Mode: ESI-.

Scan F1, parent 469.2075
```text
(59.014 16) "C2H3O2-"
(122.037 6)
(134.037 5)
(135.045 4) "C8H7O2-"
(148.053 4)
(149.061 17) "C9H9O2-"
(161.061 5) "C10H9O2-"
(176.084 100) "C11H12O2-•"
(177.089 6)
(189.092 3)
(190.100 2)
(191.108 62) "C12H15O2-"
(192.111 4)
(205.087 3)
(247.134 2)
(264.137 4)
(265.144 47)
(266.148 4)
```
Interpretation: Likely formula C23H34O10 ([M-H]-, ion C23H33O10-). (p = 0.95). Collision energy 27.5.

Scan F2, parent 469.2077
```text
(55.019 2)
(57.034 2)
(59.014 100) "C2H3O2-"
(71.014 28) "C3H3O2-"
(73.029 40) "C3H5O2-"
(79.957 15)
(81.035 4) "C5H5O-"
(83.014 11) "C4H3O2-"
(85.030 4)
(87.009 2)
(89.024 9) "C3H5O3-"
(93.034 3)
(95.014 2)
(95.952 5)
(96.960 41)
(99.045 5) "C5H7O2-"
(101.024 32) "C4H5O3-"
(110.976 2)
(113.024 11) "C5H5O3-"
(116.929 7)
(119.035 4)
(138.069 6)
(139.076 8) "C8H11O2-"
(143.035 3)
(149.046 4)
(151.040 3)
(161.046 7) "C6H9O5-"
(192.115 4)
(203.144 14) "C14H19O-"
(221.155 15) "C14H21O2-"
(247.134 3)
(265.144 30)
(266.148 2)
(409.187 7) "C21H29O8- loss of C2H4O2"
(427.197 14)
(469.211 8) "C23H33O10- (precursor)"
```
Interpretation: Likely formula C23H34O10 ([M-H]-, ion C23H33O10-). Likely class: Prenol lipids. (p = 0.92). Collision energy 27.5.

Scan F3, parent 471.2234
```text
(59.014 29) "C2H3O2-"
(61.988 8)
(71.014 11) "C3H3O2-"
(73.030 6) "C3H5O2-"
(96.960 8)
(101.024 9) "C4H5O3-"
(113.025 6) "C5H5O3-"
(120.997 5)
(122.037 17) "C7H6O2-•"
(149.023 3)
(149.060 20) "C9H9O2-"
(150.068 10) "C9H10O2-•"
(161.045 7) "C6H9O5-"
(161.880 4)
(219.138 5)
(231.138 7)
(248.141 40)
(249.150 100) "C15H21O3-"
(250.153 5)
(266.151 6)
(267.159 19)
(299.132 4)
(364.951 3)
(411.202 7)
(429.208 3)
(439.192 4)
(446.690 4)
(471.224 5) "C23H35O10- (precursor)"
```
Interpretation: Likely formula C23H36O10 ([M-H]-, ion C23H35O10-). (p = 0.98). Collision energy 27.5.

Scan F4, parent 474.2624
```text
(59.014 2)
(78.959 26) "O3P-"
(99.045 2)
(140.012 6) "C2H7NO4P-"
(152.996 2)
(196.038 13) "C5H11NO5P-"
(214.048 2)
(277.217 100)
(278.220 9)
(474.262 27) "C23H41NO7P- (precursor)"
```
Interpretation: [M-H]- of LPE 18:3, C23H42NO7P (rule-based lipid annotation). Collision energy 27.5.

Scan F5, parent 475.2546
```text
(59.014 100) "C2H3O2-"
(71.014 26) "C3H3O2-"
(73.029 14) "C3H5O2-"
(83.014 5) "C4H3O2-"
(85.030 6) "C4H5O2-"
(87.009 2)
(87.045 2)
(89.024 16) "C3H5O3-"
(95.014 3)
(99.009 2)
(101.024 20) "C4H5O3-"
(101.061 2)
(113.024 18) "C5H5O3-"
(119.035 8) "C4H7O4-"
(119.050 6) "C8H7O-"
(143.035 2)
(151.004 7)
(161.046 6) "C6H9O5-"
(179.056 5) "C6H11O6-"
(271.061 16)
(327.182 3)
(343.213 2)
(415.233 9)
(433.243 4)
```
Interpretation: Ion formula C23H39O10-; adduct and structure open. (p = 0.99). Collision energy 27.5.

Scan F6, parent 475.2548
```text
(57.034 2)
(59.014 100) "C2H3O2-"
(71.014 26) "C3H3O2-"
(73.029 12) "C3H5O2-"
(83.014 4)
(85.029 11) "C4H5O2-"
(87.045 4)
(89.024 16) "C3H5O3-"
(95.014 4) "C5H3O2-"
(101.024 17) "C4H5O3-"
(113.024 24) "C5H5O3-"
(119.035 6) "C4H7O4-"
(143.035 2)
(161.045 8) "C6H9O5-"
(179.056 4)
(271.191 2)
(415.233 13)
(433.244 7)
```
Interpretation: Ion formula C23H39O10-; adduct and structure open. (p = 0.99). Collision energy 27.5.

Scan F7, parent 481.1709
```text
(59.014 3)
(60.993 5) "CHO3-"
(67.019 15) "C4H3O-"
(69.035 4)
(71.014 5) "C3H3O2-"
(81.035 3)
(83.050 2)
(87.009 18) "C3H3O3-"
(93.035 100) "C6H5O-"
(94.038 3)
(96.960 6)
(99.045 2)
(111.045 15) "C6H7O2-"
(129.020 2)
(134.037 22) "C8H6O2-•"
(135.046 2)
(137.025 2)
(155.035 4) "C7H7O4-"
(173.045 85) "C7H9O5-"
(174.048 2)
(178.027 4)
(307.119 5)
(449.145 11)
(481.171 38) "C23H29O11- (precursor)"
```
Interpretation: Likely formula C23H30O11 ([M-H]-, ion C23H29O11-). (p = 0.95). Collision energy 27.5.

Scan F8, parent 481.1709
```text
(59.014 3)
(61.988 2)
(85.029 8) "C4H5O2-"
(87.009 2)
(93.035 4) "C6H5O-"
(127.040 2)
(173.045 2)
(187.076 2)
(191.056 100) "C7H11O6-"
(192.060 4)
(229.050 2)
(231.102 2)
(275.092 7) "C15H15O5-"
(289.107 5)
```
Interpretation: Likely formula C23H30O11 ([M-H]-, ion C23H29O11-). Likely class: Organooxygen compounds. (p = 0.97). Collision energy 27.5.

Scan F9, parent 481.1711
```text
(59.014 3)
(60.993 4) "CHO3-"
(67.019 14) "C4H3O-"
(69.035 4)
(71.014 6) "C3H3O2-"
(81.035 2)
(87.009 19) "C3H3O3-"
(93.035 100) "C6H5O-"
(94.038 3)
(99.045 2)
(111.045 14) "C6H7O2-"
(113.024 2)
(129.019 2)
(133.030 2)
(134.037 11) "C8H6O2-•"
(135.045 4) "C8H7O2-"
(137.024 2)
(155.035 4)
(173.045 61) "C7H9O5-"
(174.049 2)
(177.019 2)
(178.027 8)
(179.034 2)
(449.145 35)
(450.149 5)
(481.171 23) "C23H29O11- (precursor)"
```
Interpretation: Likely formula C23H30O11 ([M-H]-, ion C23H29O11-). (p = 0.95). Collision energy 27.5.

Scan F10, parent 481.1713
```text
(59.014 4)
(60.993 3)
(67.019 11) "C4H3O-"
(69.035 3)
(71.014 5) "C3H3O2-"
(81.035 3)
(83.050 2)
(87.009 12) "C3H3O3-"
(93.035 75) "C6H5O-"
(99.045 2)
(111.045 12) "C6H7O2-"
(133.029 4)
(134.038 9)
(135.046 5) "C8H7O2-"
(137.024 7) "C7H5O3-"
(155.035 6) "C7H7O4-"
(173.045 100) "C7H9O5-"
(174.049 3)
(177.019 2)
(178.027 12) "C9H6O4-•"
(275.094 2)
(449.145 32) "C22H25O10- loss of CH4O"
(450.151 3)
(481.170 8) "C23H29O11- (precursor)"
```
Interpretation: Likely formula C23H30O11 ([M-H]-, ion C23H29O11-). (p = 0.95). Collision energy 27.5.

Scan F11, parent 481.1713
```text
(59.014 2)
(93.035 5) "C6H5O-"
(97.066 5) "C6H9O-"
(104.035 2)
(111.045 4)
(133.029 5) "C8H5O2-"
(134.037 100) "C8H6O2-•"
(135.046 7) "C8H7O2-"
(137.024 2)
(155.035 4) "C7H7O4-"
(173.046 9) "C7H9O5-"
(177.019 6) "C9H5O4-"
(178.027 21) "C9H6O4-•"
(191.056 9) "C7H11O6-"
(231.102 4)
(275.092 6)
(307.118 93)
(308.122 8)
(481.170 4) "C23H29O11- (precursor)"
```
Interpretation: Likely formula C23H30O11 ([M-H]-, ion C23H29O11-). (p = 0.98). Collision energy 27.5.

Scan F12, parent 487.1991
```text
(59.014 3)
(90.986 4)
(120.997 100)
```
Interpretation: Unknown. Collision energy 27.5.

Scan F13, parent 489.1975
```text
(59.014 100) "C2H3O2-"
(71.014 5) "C3H3O2-"
(73.030 9) "C3H5O2-"
(101.025 3)
(163.113 4)
(181.123 47) "C11H17O2-"
(182.127 2)
(225.113 15) "C12H17O4-"
(357.155 16)
(403.196 7)
(445.207 23)
(446.214 2)
(489.197 12) "C22H33O12- (precursor)"
```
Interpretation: Likely formula C22H34O12 ([M-H]-, ion C22H33O12-). (p = 0.92). Collision energy 27.5.

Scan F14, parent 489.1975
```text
(59.014 100) "C2H3O2-"
(71.014 4) "C3H3O2-"
(73.029 14) "C3H5O2-"
(85.029 2)
(89.024 2)
(101.024 3)
(113.024 3)
(120.997 2)
(163.113 5) "C11H15O-"
(181.123 70) "C11H17O2-"
(182.126 5)
(225.113 22) "C12H17O4-"
(357.155 25) "C17H25O8-"
(403.198 7) "C19H31O9- loss of C3H2O3"
(445.207 24)
(446.211 2)
(489.197 18) "C22H33O12- (precursor)"
```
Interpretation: Likely formula C22H34O12 ([M-H]-, ion C22H33O12-). (p = 0.94). Collision energy 27.5.

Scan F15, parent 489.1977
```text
(59.014 4)
(69.035 2)
(73.029 12) "C3H5O2-"
(163.113 8) "C11H15O-"
(181.123 100) "C11H17O2-"
(182.127 5)
(225.113 33) "C12H17O4-"
(357.155 29)
(358.159 3)
(489.198 37) "C22H33O12- (precursor)"
```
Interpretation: Likely formula C22H34O12 ([M-H]-, ion C22H33O12-). (p = 0.96). Collision energy 27.5.

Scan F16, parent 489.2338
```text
(59.014 100) "C2H3O2-"
(71.014 4) "C3H3O2-"
(73.029 7) "C3H5O2-"
(101.025 3)
(163.113 2)
(181.123 39) "C11H17O2-"
(182.127 2)
(225.113 13) "C12H17O4-"
(357.155 11)
(445.207 11)
```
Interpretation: Ion formula C23H37O11-; adduct and structure open. (p = 0.92). Collision energy 27.5.

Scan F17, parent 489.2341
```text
(59.014 100) "C2H3O2-"
(71.014 3)
(89.024 3)
(96.960 3)
(98.956 2)
(113.024 2)
(267.161 5) "C15H23O4-"
(369.192 5) "C19H29O7-"
(387.201 3)
(429.211 4)
```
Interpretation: Ion formula C23H37O11-; adduct and structure open. (p = 0.92). Collision energy 27.5.

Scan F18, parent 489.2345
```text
(57.035 2)
(59.014 100) "C2H3O2-"
(61.988 5)
(71.014 30) "C3H3O2-"
(73.029 8) "C3H5O2-"
(83.014 3)
(85.030 12) "C4H5O2-"
(87.009 3)
(89.024 8) "C3H5O3-"
(95.014 3)
(96.960 6)
(99.009 4)
(101.024 19) "C4H5O3-"
(113.024 13) "C5H5O3-"
(119.035 2)
(143.035 2)
(159.029 4)
(161.046 34) "C6H9O5-"
(191.057 2)
(195.067 3)
(283.157 2)
(429.213 16)
(489.233 5) "C23H37O11- (precursor)"
```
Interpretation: Ion formula C23H37O11-; adduct and structure open. (p = 0.99). Collision energy 27.5.

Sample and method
Organism listed for the study: Helianthus annuus
Mass spectrometer: Q Exactive
Dataset: Reference metabolome of Helianthus annuus, several tissues, redundant spectra removed
